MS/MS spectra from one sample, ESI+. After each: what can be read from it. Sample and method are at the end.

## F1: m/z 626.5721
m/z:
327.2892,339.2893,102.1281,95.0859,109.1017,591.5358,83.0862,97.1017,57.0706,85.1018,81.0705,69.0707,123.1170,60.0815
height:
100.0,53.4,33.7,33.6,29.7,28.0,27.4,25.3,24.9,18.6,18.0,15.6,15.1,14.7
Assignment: Ion formula C38H76NO5+; adduct and structure open. Retention time: 1386 s. Collision energy 30.
Peak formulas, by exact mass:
  57.0706: C4H9+
  69.0707: C5H9+
  81.0705: C6H9+
  83.0862: C6H11+
  85.1018: C6H13+
  95.0859: C7H11+
  97.1017: C7H13+
  109.1017: C8H13+
  123.1170: C9H15+
  327.2892: C20H39O3+
  339.2893: C21H39O3+
  591.5358: C38H71O4+ (loss of H2O + NH3)

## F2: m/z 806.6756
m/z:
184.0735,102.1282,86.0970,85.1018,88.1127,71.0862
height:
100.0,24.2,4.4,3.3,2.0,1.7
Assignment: No confident match or formula. Retention time: 1387 s. Collision energy 30.

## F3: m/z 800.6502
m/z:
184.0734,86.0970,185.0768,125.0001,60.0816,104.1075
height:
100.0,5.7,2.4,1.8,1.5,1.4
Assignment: Lipid: PC O-38:2 (C46H90NO7P, [M+H]+). Retention time: 1389 s. Collision energy 30.
Peak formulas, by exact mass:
  86.0970: C5H12N+
  184.0734: C5H15NO4P+

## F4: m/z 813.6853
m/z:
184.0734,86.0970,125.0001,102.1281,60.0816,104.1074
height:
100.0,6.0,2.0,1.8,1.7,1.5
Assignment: Fragments are those of a sphingomyelin. Mass fits SM 42:2;O2, C47H93N2O6P, as [M+H]+. Retention time: 1390 s. Collision energy 30.
Peak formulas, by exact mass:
  86.0970: C5H12N+
  184.0734: C5H15NO4P+

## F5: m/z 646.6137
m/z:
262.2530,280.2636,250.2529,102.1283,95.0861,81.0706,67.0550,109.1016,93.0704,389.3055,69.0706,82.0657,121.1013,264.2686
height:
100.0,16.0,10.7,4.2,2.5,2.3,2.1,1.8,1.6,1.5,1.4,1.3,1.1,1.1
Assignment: Likely formula C42H79NO3 ([M+H]+, ion C42H80NO3+). Retention time: 1390 s. Collision energy 30.
Peak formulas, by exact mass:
  102.1283: C6H16N+
  250.2529: C17H32N+
  262.2530: C18H32N+
  280.2636: C18H34NO+

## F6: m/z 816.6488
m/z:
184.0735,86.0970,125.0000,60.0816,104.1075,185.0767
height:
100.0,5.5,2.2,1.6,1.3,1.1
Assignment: [M+H]+ of PC 38:1, C46H90NO8P (rule-based lipid annotation). Retention time: 1390 s. Collision energy 30.
Peak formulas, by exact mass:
  86.0970: C5H12N+
  184.0735: C5H15NO4P+

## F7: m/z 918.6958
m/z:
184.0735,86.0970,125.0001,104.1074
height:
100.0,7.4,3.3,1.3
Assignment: Likely formula C54H96NO8P ([M+H]+, ion C54H97NO8P+). Retention time: 1390 s. Collision energy 30.
Peak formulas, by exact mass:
  86.0970: C5H12N+
  184.0735: C5H15NO4P+

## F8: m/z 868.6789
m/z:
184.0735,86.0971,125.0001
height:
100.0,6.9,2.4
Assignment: Likely formula C50H94NO8P ([M+H]+, ion C50H95NO8P+). Class: Glycerophospholipids. Retention time: 1393 s. Collision energy 30.
Peak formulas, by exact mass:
  86.0971: C5H12N+
  184.0735: C5H15NO4P+

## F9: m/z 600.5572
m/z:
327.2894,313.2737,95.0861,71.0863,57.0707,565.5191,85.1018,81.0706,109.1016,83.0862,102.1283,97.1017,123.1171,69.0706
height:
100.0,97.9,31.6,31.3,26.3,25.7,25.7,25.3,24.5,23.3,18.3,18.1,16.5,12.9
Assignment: Ion formula C36H74NO5+; adduct and structure open. Retention time: 1396 s. Collision energy 30.
Peak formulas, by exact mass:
  57.0707: C4H9+
  69.0706: C5H9+
  71.0863: C5H11+
  81.0706: C6H9+
  83.0862: C6H11+
  85.1018: C6H13+
  95.0861: C7H11+
  97.1017: C7H13+
  109.1016: C8H13+
  123.1171: C9H15+
  313.2737: C19H37O3+
  327.2894: C20H39O3+
  565.5191: C36H69O4+ (loss of H2O + NH3)

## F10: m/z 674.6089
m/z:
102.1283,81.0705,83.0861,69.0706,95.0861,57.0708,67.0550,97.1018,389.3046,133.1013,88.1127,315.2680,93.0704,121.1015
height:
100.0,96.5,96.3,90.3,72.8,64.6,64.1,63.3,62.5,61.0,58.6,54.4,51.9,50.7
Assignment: Ion formula C43H80NO4+; adduct and structure open. Retention time: 1397 s. Collision energy 30.
Peak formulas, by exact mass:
  57.0708: C4H9+
  67.0550: C5H7+
  69.0706: C5H9+
  81.0705: C6H9+
  83.0861: C6H11+
  93.0704: C7H9+
  95.0861: C7H11+
  97.1018: C7H13+
  121.1015: C9H13+
  133.1013: C10H13+
  315.2680: C22H35O+
  389.3046: C25H41O3+

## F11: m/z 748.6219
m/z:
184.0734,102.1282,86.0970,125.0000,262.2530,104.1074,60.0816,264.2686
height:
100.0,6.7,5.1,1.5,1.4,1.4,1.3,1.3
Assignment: [M+H]+ of PC O-34:0, C42H86NO7P (rule-based lipid annotation). Sum composition; the individual chains are not resolved. Retention time: 1399 s. Collision energy 30.
Peak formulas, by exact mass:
  86.0970: C5H12N+
  102.1282: C6H16N+
  184.0734: C5H15NO4P+

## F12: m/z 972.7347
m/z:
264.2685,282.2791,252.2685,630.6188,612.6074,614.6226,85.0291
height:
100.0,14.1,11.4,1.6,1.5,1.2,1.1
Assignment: Likely formula C54H101NO13 ([M+H]+, ion C54H102NO13+). Retention time: 1399 s. Collision energy 30.
Peak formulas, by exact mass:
  252.2685: C17H34N+
  264.2685: C18H34N+
  282.2791: C18H36NO+

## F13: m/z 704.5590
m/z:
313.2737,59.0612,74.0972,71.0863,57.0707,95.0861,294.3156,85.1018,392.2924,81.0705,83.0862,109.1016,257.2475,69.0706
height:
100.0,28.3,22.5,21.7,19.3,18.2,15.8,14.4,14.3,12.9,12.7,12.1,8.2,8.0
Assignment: [M+H]+ of PE O-34:1, C39H78NO7P. Retention time: 1400 s. Collision energy 30.
Peak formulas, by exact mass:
  57.0707: C4H9+
  69.0706: C5H9+
  71.0863: C5H11+
  74.0972: C4H12N+
  81.0705: C6H9+
  83.0862: C6H11+
  85.1018: C6H13+
  95.0861: C7H11+
  109.1016: C8H13+
  257.2475: C16H33O2+
  294.3156: C20H40N+
  313.2737: C19H37O3+
  392.2924: C20H43NO4P+

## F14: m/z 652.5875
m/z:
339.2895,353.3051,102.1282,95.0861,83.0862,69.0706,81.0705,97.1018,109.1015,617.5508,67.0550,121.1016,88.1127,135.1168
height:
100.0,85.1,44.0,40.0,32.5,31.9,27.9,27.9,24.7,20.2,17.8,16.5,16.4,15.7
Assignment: Ion formula C40H78NO5+; adduct and structure open. Retention time: 1400 s. Collision energy 30.
Peak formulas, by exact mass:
  67.0550: C5H7+
  69.0706: C5H9+
  81.0705: C6H9+
  83.0862: C6H11+
  95.0861: C7H11+
  97.1018: C7H13+
  109.1015: C8H13+
  121.1016: C9H13+
  135.1168: C10H15+
  339.2895: C21H39O3+
  353.3051: C22H41O3+
  617.5508: C40H73O4+ (loss of H2O + NH3)

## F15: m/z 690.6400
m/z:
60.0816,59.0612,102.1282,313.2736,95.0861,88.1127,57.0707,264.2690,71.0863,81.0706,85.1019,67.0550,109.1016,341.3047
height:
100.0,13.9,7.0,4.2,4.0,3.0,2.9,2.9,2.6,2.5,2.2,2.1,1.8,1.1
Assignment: Level 4: C44H84NO4+. Retention time: 1403 s. Collision energy 30.
Peak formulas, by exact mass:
  313.2736: C19H37O3+

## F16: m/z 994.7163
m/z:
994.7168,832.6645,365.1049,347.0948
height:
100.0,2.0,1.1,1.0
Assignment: Likely formula C54H101NO13 ([M+Na]+, ion C54H101NNaO13+). Class: Sphingolipids. Retention time: 1403 s. Collision energy 30.
Peak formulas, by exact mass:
  347.0948: C12H20NaO10+
  365.1049: C12H22NaO11+
  832.6645: C48H91NNaO8+
  994.7168: C54H101NNaO13+ precursor

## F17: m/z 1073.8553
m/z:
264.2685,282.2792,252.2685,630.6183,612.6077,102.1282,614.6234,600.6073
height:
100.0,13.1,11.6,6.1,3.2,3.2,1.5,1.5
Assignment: [M+NH4]+ of Hex2Cer 48:2;O2, C60H113NO13. Retention time: 1403 s. Collision energy 30.
Peak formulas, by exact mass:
  252.2685: C17H34N+
  264.2685: C18H34N+
  282.2792: C18H36NO+
  630.6183: C42H80NO2+

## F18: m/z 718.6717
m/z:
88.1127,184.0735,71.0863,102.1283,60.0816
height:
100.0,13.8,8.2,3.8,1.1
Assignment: The ion is best explained as C46H88NO4+. Retention time: 1403 s. Collision energy 30.
Peak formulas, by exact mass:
  71.0863: C5H11+
  184.0735: C9H12O4+•

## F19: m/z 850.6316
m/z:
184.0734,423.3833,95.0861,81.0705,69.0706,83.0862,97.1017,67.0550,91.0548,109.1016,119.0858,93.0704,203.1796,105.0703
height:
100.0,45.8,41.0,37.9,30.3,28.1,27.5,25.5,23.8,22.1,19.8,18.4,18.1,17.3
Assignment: Ion formula C49H89NO8P+; adduct and structure open. Retention time: 1406 s. Collision energy 30.
Peak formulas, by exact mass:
  67.0550: C5H7+
  69.0706: C5H9+
  81.0705: C6H9+
  83.0862: C6H11+
  91.0548: C7H7+
  93.0704: C7H9+
  95.0861: C7H11+
  97.1017: C7H13+
  105.0703: C8H9+
  109.1016: C8H13+
  119.0858: C9H11+
  184.0734: C5H15NO4P+
  203.1796: C15H23+
  423.3833: C27H51O3+

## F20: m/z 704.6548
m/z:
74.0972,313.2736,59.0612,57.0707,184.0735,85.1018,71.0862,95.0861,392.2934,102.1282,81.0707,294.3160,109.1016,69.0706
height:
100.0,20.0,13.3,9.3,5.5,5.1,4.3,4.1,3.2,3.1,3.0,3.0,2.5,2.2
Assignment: Precursor ion composition C45H86NO4+; no structure assigned. Retention time: 1406 s. Collision energy 30.
Peak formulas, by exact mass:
  57.0707: C4H9+
  71.0862: C5H11+
  85.1018: C6H13+
  95.0861: C7H11+
  313.2736: C19H37O3+

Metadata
Source: Homo sapiens
Mass spectrometer: Thermo Q Exactive Orbitrap
Preparation in this study: Cells scraped, lipids extracted with methanol/MTBE/water, upper phase dried; reversed-phase C18 LC on Thermo Q Exactive Orbitrap with positive/negative polarity switching.
This injection: extract: methanol/MTBE/water lipid extraction (upper MTBE phase); material: pancreatic cancer cells; strain: MiaPaCa-2; chromatography: Reversed phase; Cadenza CD-C18 HPLC column (3.0 μm) 2.0 mm i.d. x 150 mm length (Imtakt, CD025)
Data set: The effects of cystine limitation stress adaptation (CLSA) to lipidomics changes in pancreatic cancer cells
